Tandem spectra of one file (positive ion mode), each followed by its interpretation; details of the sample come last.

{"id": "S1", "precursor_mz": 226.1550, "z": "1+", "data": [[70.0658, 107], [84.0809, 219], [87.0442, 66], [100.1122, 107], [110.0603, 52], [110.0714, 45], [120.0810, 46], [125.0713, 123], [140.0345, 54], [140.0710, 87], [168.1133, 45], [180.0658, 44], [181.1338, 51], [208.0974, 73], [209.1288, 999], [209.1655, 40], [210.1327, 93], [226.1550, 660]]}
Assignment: C11H20N3O2+; most likely C11H19N3O2 as [M+H]+. No structure assigned. tR 0.3 min.
Structure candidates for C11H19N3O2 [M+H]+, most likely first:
NCCCCC1NC(=O)C2CCCN2C1=O, p=11%
1-[(2R)-piperidine-2-carbonyl]pyrrolidine-2-carboxamide, NC(=O)C1CCCN1C(=O)C1CCCCN1, p=5%
none of these, p=84%
Fragment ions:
70.0658 C4H8N+
84.0809 C5H10N+
87.0442 C4H7O2+
100.1122 C6H14N+
110.0603 C6H8NO+
110.0714 C5H8N3+
120.0810 C8H10N+
125.0713 C6H9N2O+
140.0710 C7H10NO2+ (loss of C4H10N2)
168.1133 C8H14N3O+ (loss of C3H6O)
181.1338 C10H17N2O+ (loss of CH3NO)
209.1288 C11H17N2O2+ (loss of NH3)
226.1550 C11H20N3O2+ (precursor)

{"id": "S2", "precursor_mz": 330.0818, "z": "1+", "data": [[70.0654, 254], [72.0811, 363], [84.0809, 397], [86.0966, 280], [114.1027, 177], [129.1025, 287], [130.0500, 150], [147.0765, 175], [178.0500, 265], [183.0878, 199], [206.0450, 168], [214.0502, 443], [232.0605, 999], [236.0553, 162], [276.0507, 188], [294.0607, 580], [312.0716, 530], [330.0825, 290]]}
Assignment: Composition C13H16NO9+; not identified further. tR 0.4 min.
Fragment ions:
70.0654 C4H8N+
72.0811 C4H10N+
84.0809 C5H10N+
86.0966 C5H12N+
130.0500 C5H8NO3+
178.0500 C9H8NO3+
206.0450 C10H8NO4+
214.0502 C12H8NO3+
232.0605 C12H10NO4+ (loss of CH6O5)
236.0553 C11H10NO5+ (loss of C2H6O4)
276.0507 C13H10NO6+ (loss of 3 H2O)
294.0607 C13H12NO7+ (loss of 2 H2O)
312.0716 C13H14NO8+ (loss of H2O)
330.0825 C13H16NO9+ (precursor)

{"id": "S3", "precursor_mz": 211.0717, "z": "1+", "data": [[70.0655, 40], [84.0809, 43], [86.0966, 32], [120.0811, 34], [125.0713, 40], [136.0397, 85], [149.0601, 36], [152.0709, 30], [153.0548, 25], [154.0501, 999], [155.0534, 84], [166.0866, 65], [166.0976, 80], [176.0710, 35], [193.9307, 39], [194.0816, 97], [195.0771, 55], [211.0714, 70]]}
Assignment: C9H11N2O4+; most likely C9H10N2O4 as [M+H]+. No structure assigned. tR 0.4 min.
Structure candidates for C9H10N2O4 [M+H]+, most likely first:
3-[(2-aminoacetyl)amino]-4-hydroxybenzoic acid, NCC(=O)Nc1cc(C(=O)O)ccc1O, p=8%
5-[(2-aminoacetyl)amino]-2-hydroxybenzoic acid, NCC(=O)Nc1ccc(O)c(C(=O)O)c1, p=3%
none of these, p=89%
Fragment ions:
125.0713 C6H9N2O+ (loss of C3H2O3)
136.0397 C7H6NO2+ (loss of C2H5NO2)
154.0501 C7H8NO3+ (loss of C2H3NO)
211.0714 C9H11N2O4+ (precursor)

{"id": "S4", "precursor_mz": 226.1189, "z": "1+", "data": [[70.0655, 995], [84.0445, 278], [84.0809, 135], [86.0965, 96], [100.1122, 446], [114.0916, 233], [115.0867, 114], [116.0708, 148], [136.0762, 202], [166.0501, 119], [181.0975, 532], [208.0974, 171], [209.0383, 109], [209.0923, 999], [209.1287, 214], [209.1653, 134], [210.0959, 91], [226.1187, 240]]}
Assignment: C10H16N3O3+; most likely C10H15N3O3 as [M+H]+. No structure assigned. Class: Carboxylic acids and derivatives. tR 0.4 min.
Fragment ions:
70.0655 C4H8N+
84.0445 C4H6NO+
84.0809 C5H10N+
86.0965 C5H12N+
100.1122 C6H14N+
114.0916 C6H12NO+
115.0867 C5H11N2O+
116.0708 C5H10NO2+
136.0762 C8H10NO+ (loss of C2H6N2O2)
166.0501 C8H8NO3+ (loss of C2H8N2)
181.0975 C9H13N2O2+ (loss of CH3NO)
209.0923 C10H13N2O3+ (loss of NH3)
226.1187 C10H16N3O3+ (precursor)

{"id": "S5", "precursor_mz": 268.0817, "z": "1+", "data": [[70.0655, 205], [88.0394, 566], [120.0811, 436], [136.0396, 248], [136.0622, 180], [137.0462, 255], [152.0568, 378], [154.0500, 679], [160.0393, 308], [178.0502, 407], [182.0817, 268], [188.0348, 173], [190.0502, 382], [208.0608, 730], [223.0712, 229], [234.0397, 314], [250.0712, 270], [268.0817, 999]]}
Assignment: Composition C12H14NO6+; not identified further. tR 0.4 min.
Fragment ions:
70.0655 C4H8N+
88.0394 C3H6NO2+
120.0811 C8H10N+
136.0396 C7H6NO2+
154.0500 C7H8NO3+
160.0393 C9H6NO2+
178.0502 C9H8NO3+ (loss of C3H6O3)
182.0817 C9H12NO3+ (loss of C3H2O3)
188.0348 C10H6NO3+ (loss of C2H8O3)
190.0502 C10H8NO3+ (loss of C2H6O3)
208.0608 C10H10NO4+ (loss of C2H4O2)
234.0397 C11H8NO5+ (loss of CH6O)
250.0712 C12H12NO5+ (loss of H2O)
268.0817 C12H14NO6+ (precursor)

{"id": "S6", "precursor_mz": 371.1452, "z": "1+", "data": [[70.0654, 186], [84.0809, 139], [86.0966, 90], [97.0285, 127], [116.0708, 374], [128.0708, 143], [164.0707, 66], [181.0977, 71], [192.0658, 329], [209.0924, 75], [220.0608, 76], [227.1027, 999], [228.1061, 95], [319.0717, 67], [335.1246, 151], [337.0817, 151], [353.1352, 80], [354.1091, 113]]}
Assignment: Composition C16H23N2O8+; not identified further. Class: Carboxylic acids and derivatives. tR 0.4 min.
Fragment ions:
70.0654 C4H8N+
84.0809 C5H10N+
86.0966 C5H12N+
97.0285 C5H5O2+
116.0708 C5H10NO2+
128.0708 C6H10NO2+
164.0707 C9H10NO2+
181.0977 C9H13N2O2+
192.0658 C10H10NO3+
209.0924 C10H13N2O3+
220.0608 C11H10NO4+
227.1027 C10H15N2O4+
335.1246 C16H19N2O6+ (loss of 2 H2O)
353.1352 C16H21N2O7+ (loss of H2O)

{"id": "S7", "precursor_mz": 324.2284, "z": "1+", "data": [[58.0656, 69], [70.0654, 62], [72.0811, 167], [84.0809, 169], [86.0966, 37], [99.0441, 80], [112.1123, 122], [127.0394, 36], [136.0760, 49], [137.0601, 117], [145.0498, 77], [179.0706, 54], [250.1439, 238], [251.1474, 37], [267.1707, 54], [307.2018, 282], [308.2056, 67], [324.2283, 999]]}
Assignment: C17H30N3O3+; most likely C17H29N3O3 as [M+H]+. No structure assigned. tR 0.5 min.
Structure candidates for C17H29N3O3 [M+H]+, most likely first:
COc1cc(CCC(=O)NCCCCNCCCN)ccc1O (in silico), p=7%
COc1ccc(CCC(=O)NCCCCNCCCN)cc1O (in silico), p=4%
none of these, p=89%
Fragment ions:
58.0656 C3H8N+
70.0654 C4H8N+
72.0811 C4H10N+
84.0809 C5H10N+
86.0966 C5H12N+
99.0441 C5H7O2+
112.1123 C7H14N+
127.0394 C6H7O3+
136.0760 C8H10NO+
137.0601 C8H9O2+
179.0706 C10H11O3+
250.1439 C14H20NO3+ (loss of C3H10N2)
267.1707 C14H23N2O3+ (loss of C3H7N)
307.2018 C17H27N2O3+ (loss of NH3)
324.2283 C17H30N3O3+ (precursor)

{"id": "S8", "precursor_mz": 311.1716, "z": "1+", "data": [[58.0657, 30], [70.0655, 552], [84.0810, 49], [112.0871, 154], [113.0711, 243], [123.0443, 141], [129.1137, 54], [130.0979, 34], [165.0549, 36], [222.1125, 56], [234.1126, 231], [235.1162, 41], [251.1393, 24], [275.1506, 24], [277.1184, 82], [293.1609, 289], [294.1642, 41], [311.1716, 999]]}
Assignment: Composition C14H23N4O4+; not identified further. tR 0.5 min.
Fragment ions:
58.0657 C3H8N+
70.0655 C4H8N+
84.0810 C5H10N+
112.0871 C5H10N3+
113.0711 C5H9N2O+
123.0443 C7H7O2+
129.1137 C5H13N4+
130.0979 C5H12N3O+
165.0549 C9H9O3+
222.1125 C12H16NO3+ (loss of C2H7N3O)
234.1126 C13H16NO3+ (loss of CH7N3O)
251.1393 C13H19N2O3+ (loss of CH4N2O)
275.1506 C14H19N4O2+ (loss of 2 H2O)
293.1609 C14H21N4O3+ (loss of H2O)
311.1716 C14H23N4O4+ (precursor)

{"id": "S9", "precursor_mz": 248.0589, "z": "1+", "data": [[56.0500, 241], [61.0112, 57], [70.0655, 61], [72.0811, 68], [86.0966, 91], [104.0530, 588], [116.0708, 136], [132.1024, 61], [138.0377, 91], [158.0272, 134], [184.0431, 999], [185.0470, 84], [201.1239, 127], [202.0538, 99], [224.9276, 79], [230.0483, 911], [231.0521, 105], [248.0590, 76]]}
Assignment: C9H14NO5S+; most likely C9H13NO5S as [M+H]+. No structure assigned. Class: Carboxylic acids and derivatives. tR 0.6 min.
Structure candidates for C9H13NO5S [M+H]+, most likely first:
CSCCC(NC(=O)C=CC(=O)O)C(=O)O, p=33%
C=C(C(=O)O)C(=O)NC(CCSC)C(=O)O (in silico), p=4%
none of these, p=63%
Fragment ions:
56.0500 C3H6N+
61.0112 C2H5S+
70.0655 C4H8N+
72.0811 C4H10N+
86.0966 C5H12N+
104.0530 C4H10NS+
116.0708 C5H10NO2+
132.1024 C6H14NO2+
138.0377 C7H8NS+
158.0272 C6H8NO2S+ (loss of C3H6O3)
184.0431 C8H10NO2S+ (loss of CH2O2 + H2O)
202.0538 C8H12NO3S+ (loss of CH2O2)
230.0483 C9H12NO4S+ (loss of H2O)
248.0590 C9H14NO5S+ (precursor)

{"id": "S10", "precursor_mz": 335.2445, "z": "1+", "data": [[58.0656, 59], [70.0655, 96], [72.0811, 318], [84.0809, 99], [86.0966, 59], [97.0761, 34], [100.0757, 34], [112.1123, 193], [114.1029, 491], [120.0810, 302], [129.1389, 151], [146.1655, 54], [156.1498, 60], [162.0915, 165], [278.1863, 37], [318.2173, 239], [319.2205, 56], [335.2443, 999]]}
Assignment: C18H31N4O2+; most likely C18H30N4O2 as [M+H]+. No structure assigned. tR 0.6 min.
Fragment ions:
58.0656 C3H8N+
70.0655 C4H8N+
72.0811 C4H10N+
84.0809 C5H10N+
86.0966 C5H12N+
97.0761 C5H9N2+
100.0757 C5H10NO+
112.1123 C7H14N+
114.1029 C5H12N3+
120.0810 C8H10N+
129.1389 C7H17N2+
146.1655 C7H20N3+
156.1498 C8H18N3+
162.0915 C10H12NO+
278.1863 C15H24N3O2+ (loss of C3H7N)
318.2173 C18H28N3O2+ (loss of NH3)
335.2443 C18H31N4O2+ (precursor)

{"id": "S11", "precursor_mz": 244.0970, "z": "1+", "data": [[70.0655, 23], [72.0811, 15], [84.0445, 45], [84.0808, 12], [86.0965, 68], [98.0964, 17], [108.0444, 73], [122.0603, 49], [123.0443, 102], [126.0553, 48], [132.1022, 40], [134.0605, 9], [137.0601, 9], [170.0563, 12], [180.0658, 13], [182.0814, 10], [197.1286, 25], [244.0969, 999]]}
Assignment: C14H14NO3+; most likely C14H13NO3 as [M+H]+. No structure assigned. tR 0.7 min.
Fragment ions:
70.0655 C4H8N+
84.0445 C4H6NO+
108.0444 C6H6NO+
122.0603 C7H8NO+
123.0443 C7H7O2+
126.0553 C6H8NO2+
134.0605 C8H8NO+
137.0601 C8H9O2+
180.0658 C9H10NO3+ (loss of C5H4)
244.0969 C14H14NO3+ (precursor)

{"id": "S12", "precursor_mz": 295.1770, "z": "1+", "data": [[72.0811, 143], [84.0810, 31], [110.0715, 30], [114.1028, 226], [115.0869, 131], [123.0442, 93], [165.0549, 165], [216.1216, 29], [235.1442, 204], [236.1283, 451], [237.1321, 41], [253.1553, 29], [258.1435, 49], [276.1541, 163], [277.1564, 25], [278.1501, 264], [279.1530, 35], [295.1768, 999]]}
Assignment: C14H23N4O3+; most likely C14H22N4O3 as [M+H]+. No structure assigned. tR 0.7 min.
Structure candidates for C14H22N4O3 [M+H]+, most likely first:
N=C(N)NCCCCNC(=O)CCc1cc(O)cc(O)c1 (in silico), p=17%
none of these, p=83%
Fragment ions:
72.0811 C4H10N+
84.0810 C5H10N+
110.0715 C5H8N3+
114.1028 C5H12N3+
115.0869 C5H11N2O+
123.0442 C7H7O2+
165.0549 C9H9O3+
235.1442 C13H19N2O2+ (loss of CH4N2O)
236.1283 C13H18NO3+ (loss of CH5N3)
253.1553 C13H21N2O3+ (loss of CH2N2)
278.1501 C14H20N3O3+ (loss of NH3)
295.1768 C14H23N4O3+ (precursor)

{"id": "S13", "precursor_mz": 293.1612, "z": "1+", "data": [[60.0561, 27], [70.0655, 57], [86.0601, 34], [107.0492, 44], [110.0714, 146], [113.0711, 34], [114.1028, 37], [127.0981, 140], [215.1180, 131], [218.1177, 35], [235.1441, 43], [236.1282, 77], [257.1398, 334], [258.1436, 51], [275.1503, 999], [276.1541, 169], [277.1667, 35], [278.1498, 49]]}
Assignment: Tentative composition C14H21N4O3+. This ion alone may not settle the call. tR 0.7 min.
Fragment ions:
70.0655 C4H8N+
107.0492 C7H7O+
110.0714 C5H8N3+
127.0981 C5H11N4+
215.1180 C13H15N2O+ (loss of CH6N2O2)
235.1441 C13H19N2O2+ (loss of CH2N2O)
236.1282 C13H18NO3+ (loss of CH3N3)
257.1398 C14H17N4O+ (loss of 2 H2O)
275.1503 C14H19N4O2+ (loss of H2O)

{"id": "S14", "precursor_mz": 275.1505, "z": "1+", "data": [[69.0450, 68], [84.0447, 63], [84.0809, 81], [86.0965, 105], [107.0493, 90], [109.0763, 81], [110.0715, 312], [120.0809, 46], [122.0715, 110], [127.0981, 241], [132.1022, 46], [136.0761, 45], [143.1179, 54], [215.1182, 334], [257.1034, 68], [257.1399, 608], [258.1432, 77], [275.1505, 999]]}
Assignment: Composition C14H19N4O2+; not identified further. tR 0.7 min.
Fragment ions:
69.0450 C3H5N2+
84.0447 C4H6NO+
84.0809 C5H10N+
86.0965 C5H12N+
107.0493 C7H7O+
109.0763 C6H9N2+
110.0715 C5H8N3+
120.0809 C8H10N+
122.0715 C6H8N3+
127.0981 C5H11N4+
132.1022 C6H14NO2+
136.0761 C8H10NO+
143.1179 C7H15N2O+
215.1182 C13H15N2O+ (loss of CH4N2O)
257.1399 C14H17N4O+ (loss of H2O)
275.1505 C14H19N4O2+ (precursor)

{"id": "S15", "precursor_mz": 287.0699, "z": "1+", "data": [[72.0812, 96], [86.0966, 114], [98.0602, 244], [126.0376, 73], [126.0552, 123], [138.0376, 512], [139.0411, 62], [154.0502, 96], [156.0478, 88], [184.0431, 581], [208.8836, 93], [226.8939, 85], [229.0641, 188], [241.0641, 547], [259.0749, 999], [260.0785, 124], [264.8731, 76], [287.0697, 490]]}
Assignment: C11H15N2O5S+; most likely C11H14N2O5S as [M+H]+. No structure assigned. tR 0.7 min.
Fragment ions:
72.0812 C4H10N+
86.0966 C5H12N+
98.0602 C5H8NO+
126.0376 C6H8NS+
126.0552 C6H8NO2+
138.0376 C7H8NS+
154.0502 C7H8NO3+
156.0478 C7H10NOS+
184.0431 C8H10NO2S+
229.0641 C9H13N2O3S+ (loss of C2H2O2)
241.0641 C10H13N2O3S+ (loss of CH2O2)
259.0749 C10H15N2O4S+ (loss of CO)
287.0697 C11H15N2O5S+ (precursor)

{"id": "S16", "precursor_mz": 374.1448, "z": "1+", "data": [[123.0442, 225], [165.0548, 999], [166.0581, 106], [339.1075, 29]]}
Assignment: C16H24NO9+; most likely C16H20O9 as [M+NH4]+. No structure assigned. Class: Organooxygen compounds. tR 0.8 min.
Structure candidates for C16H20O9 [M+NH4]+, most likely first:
O=C(CCc1ccc(O)c(O)c1)OC1CC(O)(C(=O)O)CC(O)C1O, p=10%
none of these, p=90%
Fragment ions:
123.0442 C7H7O2+
165.0548 C9H9O3+

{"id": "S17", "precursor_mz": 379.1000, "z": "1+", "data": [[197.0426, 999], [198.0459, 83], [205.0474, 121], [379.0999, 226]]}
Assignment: C16H20NaO9+; most likely C16H20O9 as [M+Na]+. No structure assigned. tR 0.8 min.
Fragment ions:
197.0426 C7H10NaO5+
205.0474 C9H10NaO4+
379.0999 C16H20NaO9+ (precursor)

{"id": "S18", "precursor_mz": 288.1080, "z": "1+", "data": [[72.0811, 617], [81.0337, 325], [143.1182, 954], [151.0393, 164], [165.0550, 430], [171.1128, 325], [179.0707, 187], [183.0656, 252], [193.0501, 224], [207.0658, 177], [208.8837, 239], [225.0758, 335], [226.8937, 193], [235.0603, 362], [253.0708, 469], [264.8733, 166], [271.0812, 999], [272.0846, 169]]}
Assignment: Composition C12H18NO7+; not identified further. tR 0.9 min.
Fragment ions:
81.0337 C5H5O+
151.0393 C8H7O3+
165.0550 C9H9O3+
179.0707 C10H11O3+
183.0656 C9H11O4+
193.0501 C10H9O4+ (loss of C2H9NO3)
207.0658 C11H11O4+ (loss of CH7NO3)
225.0758 C11H13O5+ (loss of CH5NO2)
235.0603 C12H11O5+ (loss of 2 H2O + NH3)
253.0708 C12H13O6+ (loss of H2O + NH3)
271.0812 C12H15O7+ (loss of NH3)

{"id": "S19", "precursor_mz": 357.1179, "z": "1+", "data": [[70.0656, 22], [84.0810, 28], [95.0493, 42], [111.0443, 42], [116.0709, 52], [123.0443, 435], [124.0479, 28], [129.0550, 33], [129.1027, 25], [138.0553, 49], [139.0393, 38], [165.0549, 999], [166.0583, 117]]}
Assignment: C16H21O9+; most likely C16H20O9 as [M+H]+. No structure assigned. Class: Organooxygen compounds. tR 0.9 min.
Structure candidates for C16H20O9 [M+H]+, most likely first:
O=C(CCc1ccc(O)c(O)c1)OC1CC(O)(C(=O)O)CC(O)C1O, p=10%
none of these, p=90%
Fragment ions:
95.0493 C6H7O+
111.0443 C6H7O2+
123.0443 C7H7O2+
165.0549 C9H9O3+

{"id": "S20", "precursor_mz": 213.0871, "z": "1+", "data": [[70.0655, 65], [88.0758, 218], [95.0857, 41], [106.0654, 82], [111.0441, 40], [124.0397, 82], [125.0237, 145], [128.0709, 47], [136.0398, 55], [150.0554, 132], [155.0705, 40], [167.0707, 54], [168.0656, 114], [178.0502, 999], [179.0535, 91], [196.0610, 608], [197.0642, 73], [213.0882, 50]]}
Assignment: Composition C9H13N2O4+; not identified further. tR 1.0 min.
Fragment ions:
70.0655 C4H8N+
88.0758 C4H10NO+
95.0857 C7H11+
106.0654 C7H8N+
111.0441 C6H7O2+
124.0397 C6H6NO2+ (loss of C3H7NO2)
125.0237 C6H5O3+ (loss of C3H8N2O)
128.0709 C6H10NO2+ (loss of C3H3NO2)
136.0398 C7H6NO2+ (loss of C2H7NO2)
150.0554 C8H8NO2+ (loss of CH5NO2)
155.0705 C8H11O3+ (loss of CH2N2O)
168.0656 C8H10NO3+ (loss of CH3NO)
178.0502 C9H8NO3+ (loss of H2O + NH3)
196.0610 C9H10NO4+ (loss of NH3)
213.0882 C9H13N2O4+ (precursor)

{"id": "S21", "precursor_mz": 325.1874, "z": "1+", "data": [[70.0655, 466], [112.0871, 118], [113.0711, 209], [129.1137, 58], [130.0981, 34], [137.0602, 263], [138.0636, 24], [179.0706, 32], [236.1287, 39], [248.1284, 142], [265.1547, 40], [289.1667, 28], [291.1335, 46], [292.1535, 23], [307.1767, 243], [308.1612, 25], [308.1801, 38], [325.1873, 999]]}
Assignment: Composition C15H25N4O4+; not identified further. Class: Phenols. tR 1.1 min.
Structure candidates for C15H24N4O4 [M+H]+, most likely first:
COc1cc(CCC(=O)NCCC(O)CNC(=N)N)ccc1O (in silico), p=13%
none of these, p=87%
Fragment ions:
70.0655 C4H8N+
112.0871 C5H10N3+
113.0711 C5H9N2O+
129.1137 C5H13N4+
130.0981 C5H12N3O+
137.0602 C8H9O2+
179.0706 C10H11O3+
236.1287 C13H18NO3+ (loss of C2H7N3O)
248.1284 C14H18NO3+ (loss of CH7N3O)
265.1547 C14H21N2O3+ (loss of CH4N2O)
289.1667 C15H21N4O2+ (loss of 2 H2O)
307.1767 C15H23N4O3+ (loss of H2O)
308.1612 C15H22N3O4+ (loss of NH3)
325.1873 C15H25N4O4+ (precursor)

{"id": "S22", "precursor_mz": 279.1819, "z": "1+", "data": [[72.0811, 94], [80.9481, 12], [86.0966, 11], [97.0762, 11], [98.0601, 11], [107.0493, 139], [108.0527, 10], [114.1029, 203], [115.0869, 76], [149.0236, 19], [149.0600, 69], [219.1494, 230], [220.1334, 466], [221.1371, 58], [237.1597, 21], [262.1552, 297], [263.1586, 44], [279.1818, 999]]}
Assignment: C14H23N4O2+; most likely C14H22N4O2 as [M+H]+. No structure assigned. tR 1.1 min.
Structure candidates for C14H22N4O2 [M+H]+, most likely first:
N=C(N)NCCCCNC(=O)CCc1ccc(O)cc1 (in silico), p=22%
none of these, p=78%
Fragment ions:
72.0811 C4H10N+
107.0493 C7H7O+
114.1029 C5H12N3+
115.0869 C5H11N2O+
149.0600 C9H9O2+
219.1494 C13H19N2O+ (loss of CH4N2O)
220.1334 C13H18NO2+ (loss of CH5N3)
237.1597 C13H21N2O2+ (loss of CH2N2)
262.1552 C14H20N3O2+ (loss of NH3)
279.1818 C14H23N4O2+ (precursor)

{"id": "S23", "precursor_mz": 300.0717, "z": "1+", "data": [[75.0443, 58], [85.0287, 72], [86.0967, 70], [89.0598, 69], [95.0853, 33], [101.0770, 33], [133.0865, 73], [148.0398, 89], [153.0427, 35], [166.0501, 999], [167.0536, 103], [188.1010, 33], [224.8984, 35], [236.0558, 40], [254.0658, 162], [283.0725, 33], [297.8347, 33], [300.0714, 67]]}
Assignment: C12H14NO8+; most likely C12H13NO8 as [M+H]+. No structure assigned. tR 1.2 min.
Fragment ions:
75.0443 C3H7O2+
85.0287 C4H5O2+
89.0598 C4H9O2+
148.0398 C8H6NO2+
166.0501 C8H8NO3+
236.0558 C11H10NO5+ (loss of CH2O2 + H2O)
254.0658 C11H12NO6+ (loss of CH2O2)
300.0714 C12H14NO8+ (precursor)

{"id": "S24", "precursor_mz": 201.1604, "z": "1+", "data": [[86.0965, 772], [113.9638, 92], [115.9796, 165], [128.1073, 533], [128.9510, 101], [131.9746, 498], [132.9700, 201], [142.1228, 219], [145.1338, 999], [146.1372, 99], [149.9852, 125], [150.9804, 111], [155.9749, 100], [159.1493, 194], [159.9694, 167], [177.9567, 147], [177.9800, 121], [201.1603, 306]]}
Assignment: C10H21N2O2+; most likely C10H20N2O2 as [M+H]+. No structure assigned. Class: Carboxylic acids and derivatives. tR 1.3 min.
Structure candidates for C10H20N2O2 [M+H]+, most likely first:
CCC(=O)NCCCCCNC(C)=O (in silico), p=15%
none of these, p=85%
Fragment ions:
86.0965 C5H12N+
128.1073 C7H14NO+ (loss of C3H7NO)
142.1228 C8H16NO+ (loss of C2H5NO)
145.1338 C7H17N2O+ (loss of C3H4O)
159.1493 C8H19N2O+ (loss of C2H2O)
201.1603 C10H21N2O2+ (precursor)

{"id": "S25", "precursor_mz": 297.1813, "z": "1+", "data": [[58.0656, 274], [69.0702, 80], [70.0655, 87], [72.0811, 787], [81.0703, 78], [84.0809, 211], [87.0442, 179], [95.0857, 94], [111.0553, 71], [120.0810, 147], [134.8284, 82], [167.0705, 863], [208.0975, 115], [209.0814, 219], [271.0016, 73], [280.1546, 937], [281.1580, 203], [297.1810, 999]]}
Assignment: C15H25N2O4+; most likely C15H24N2O4 as [M+H]+. No structure assigned. tR 1.3 min.
Structure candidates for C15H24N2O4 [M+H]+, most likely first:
COc1cc(CCC(=O)NCCCCN)cc(OC)c1O (in silico), p=16%
none of these, p=84%
Fragment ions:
58.0656 C3H8N+
69.0702 C5H9+
70.0655 C4H8N+
72.0811 C4H10N+
81.0703 C6H9+
84.0809 C5H10N+
87.0442 C4H7O2+
95.0857 C7H11+
111.0553 C5H7N2O+
120.0810 C8H10N+
167.0705 C9H11O3+
208.0975 C11H14NO3+ (loss of C4H11NO)
209.0814 C11H13O4+ (loss of C4H12N2)
280.1546 C15H22NO4+ (loss of NH3)
297.1810 C15H25N2O4+ (precursor)

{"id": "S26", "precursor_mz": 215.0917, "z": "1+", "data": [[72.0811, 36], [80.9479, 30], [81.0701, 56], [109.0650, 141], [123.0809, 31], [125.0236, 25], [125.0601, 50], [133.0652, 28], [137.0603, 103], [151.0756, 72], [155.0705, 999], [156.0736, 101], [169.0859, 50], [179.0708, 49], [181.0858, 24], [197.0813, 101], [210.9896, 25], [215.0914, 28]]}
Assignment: C10H15O5+; most likely C10H14O5 as [M+H]+. No structure assigned. tR 1.4 min.
Fragment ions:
81.0701 C6H9+
109.0650 C7H9O+
125.0601 C7H9O2+ (loss of C3H6O3)
137.0603 C8H9O2+ (loss of C2H6O3)
151.0756 C9H11O2+ (loss of CH2O2 + H2O)
155.0705 C8H11O3+ (loss of C2H4O2)
169.0859 C9H13O3+ (loss of CH2O2)
179.0708 C10H11O3+ (loss of 2 H2O)
197.0813 C10H13O4+ (loss of H2O)
215.0914 C10H15O5+ (precursor)

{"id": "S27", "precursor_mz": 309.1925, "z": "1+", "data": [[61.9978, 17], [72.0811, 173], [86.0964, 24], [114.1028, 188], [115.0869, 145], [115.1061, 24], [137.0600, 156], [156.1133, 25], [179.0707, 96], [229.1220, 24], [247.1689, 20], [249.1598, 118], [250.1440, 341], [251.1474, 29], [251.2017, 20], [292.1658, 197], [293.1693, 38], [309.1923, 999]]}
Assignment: C15H25N4O3+; most likely C15H24N4O3 as [M+H]+. No structure assigned. tR 1.7 min.
Structure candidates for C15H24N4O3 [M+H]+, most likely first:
COc1cc(CCC(=O)NCCCCNC(=N)N)ccc1O (in silico), p=13%
COc1ccc(CCC(=O)NCCCCNC(=N)N)cc1O (in silico), p=7%
none of these, p=80%
Fragment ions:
72.0811 C4H10N+
86.0964 C5H12N+
114.1028 C5H12N3+
115.0869 C5H11N2O+
137.0600 C8H9O2+
156.1133 C7H14N3O+
179.0707 C10H11O3+
249.1598 C14H21N2O2+ (loss of CH4N2O)
250.1440 C14H20NO3+ (loss of CH5N3)
292.1658 C15H22N3O3+ (loss of NH3)
309.1923 C15H25N4O3+ (precursor)

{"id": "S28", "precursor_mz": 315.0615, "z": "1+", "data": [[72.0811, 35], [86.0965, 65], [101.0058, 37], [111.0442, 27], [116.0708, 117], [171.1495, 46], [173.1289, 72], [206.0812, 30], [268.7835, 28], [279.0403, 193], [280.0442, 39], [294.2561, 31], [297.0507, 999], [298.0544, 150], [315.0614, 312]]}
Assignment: C15H11N2O6+; most likely C15H10N2O6 as [M+H]+. No structure assigned. tR 1.7 min.
Fragment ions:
297.0507 C15H9N2O5+ (loss of H2O)
315.0614 C15H11N2O6+ (precursor)

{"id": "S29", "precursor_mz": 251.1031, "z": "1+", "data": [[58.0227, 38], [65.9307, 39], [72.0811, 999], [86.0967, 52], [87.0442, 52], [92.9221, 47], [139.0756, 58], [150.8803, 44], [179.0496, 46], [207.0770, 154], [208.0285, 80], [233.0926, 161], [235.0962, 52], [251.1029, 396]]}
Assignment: Tentative composition C12H15N2O4+. tR 1.9 min.
Fragment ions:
72.0811 C4H10N+
87.0442 C4H7O2+
139.0756 C8H11O2+
207.0770 C10H11N2O3+ (loss of C2H4O)
233.0926 C12H13N2O3+ (loss of H2O)
251.1029 C12H15N2O4+ (precursor)

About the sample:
Species: Homo sapiens
Mass spectrometer: Q Exactive
Preparation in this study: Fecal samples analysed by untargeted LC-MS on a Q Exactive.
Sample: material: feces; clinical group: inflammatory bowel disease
Project: IBD Stool Samples Metabolomics
Repository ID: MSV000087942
